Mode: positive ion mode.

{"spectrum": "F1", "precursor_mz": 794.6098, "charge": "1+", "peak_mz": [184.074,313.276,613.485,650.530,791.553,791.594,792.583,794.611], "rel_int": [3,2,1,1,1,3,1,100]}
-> Level 3: PC O-38:5 | C46H84NO7P | [M+H]+. Sum composition; the individual chains are not resolved. RT = 678 s.
Peak assignments: 184.074 = C5H15NO4P+; 313.276 = C22H35N+•; 650.530 = C39H73NO4P+ (C7H12O3 lost); 794.611 = precursor

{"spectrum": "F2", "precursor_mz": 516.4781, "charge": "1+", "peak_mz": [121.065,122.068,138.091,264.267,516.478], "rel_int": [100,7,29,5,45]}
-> Level 2: C34H61NO2 | [M+H]+ | CCCCCCCCCCCCCCCCCCCCCCCCCC(=O)NCCc1ccc(O)cc1 Chain isomers are possible. Compound class: Phenols. RT = 681 s.
Peak assignments: 121.065 = C8H9O+; 138.091 = C8H12NO+; 516.478 = precursor

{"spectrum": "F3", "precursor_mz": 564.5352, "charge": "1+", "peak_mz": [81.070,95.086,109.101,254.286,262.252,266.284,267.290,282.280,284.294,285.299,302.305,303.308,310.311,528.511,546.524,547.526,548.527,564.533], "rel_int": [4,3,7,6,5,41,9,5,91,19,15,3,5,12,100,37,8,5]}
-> C36H70NO3+; most likely C36H69NO3 as [M+H]+. No structure assigned. Likely class: Sphingolipids. RT = 672 s.
Peak assignments: 81.070 = C6H9+; 109.101 = C8H13+; 262.252 = C18H32N+; 266.284 = C18H36N+; 282.280 = C18H36NO+; 284.294 = C18H38NO+; 302.305 = C18H40NO2+; 310.311 = C20H40NO+; 546.524 = C36H68NO2+ (H2O lost); 564.533 = precursor

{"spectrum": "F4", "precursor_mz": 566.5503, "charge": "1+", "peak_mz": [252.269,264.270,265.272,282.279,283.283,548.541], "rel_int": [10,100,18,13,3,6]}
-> [M+H]+ of Cer 18:1;O2/18:0, C36H71NO3 (rule-based lipid annotation). RT = 727 s.
Peak assignments: 252.269 = C17H34N+; 264.270 = C18H34N+; 282.279 = C18H36NO+; 548.541 = C36H70NO2+ (H2O lost)

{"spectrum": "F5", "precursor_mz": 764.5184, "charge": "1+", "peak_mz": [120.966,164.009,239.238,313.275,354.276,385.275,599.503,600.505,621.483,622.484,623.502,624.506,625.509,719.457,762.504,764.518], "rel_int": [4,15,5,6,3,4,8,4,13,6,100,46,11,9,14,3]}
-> [M+H]+ of PE 38:6, C43H74NO8P (rule-based lipid annotation). RT = 675 s.
Peak assignments: 239.238 = C16H31O+; 313.275 = C19H37O3+; 599.503 = C39H67O4+ (C4H8NO4P lost); 764.518 = precursor

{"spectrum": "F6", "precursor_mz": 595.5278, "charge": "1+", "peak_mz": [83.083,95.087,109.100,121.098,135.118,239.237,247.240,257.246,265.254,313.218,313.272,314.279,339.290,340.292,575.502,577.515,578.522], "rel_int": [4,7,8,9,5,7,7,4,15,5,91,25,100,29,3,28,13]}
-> [M+H]+ of DG 16:0_18:1, C37H70O5; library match, given at the level the spectrum supports. Double-bond positions are not determined. Compound class: diacylglycerol. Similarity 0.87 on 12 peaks. RT = 664 s.
Peak assignments: 135.118 = C10H15+; 265.254 = C18H33O+; 339.290 = C21H39O3+

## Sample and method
Source given for the study: food metagenome
MS platform: maXis
Method: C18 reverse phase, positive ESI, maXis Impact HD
Material: food
Extract: ethanol-water
Title: GFOP - Food - Plate1-26;28
Keywords: Food, Global FoodOmics, GFOP, Beverage
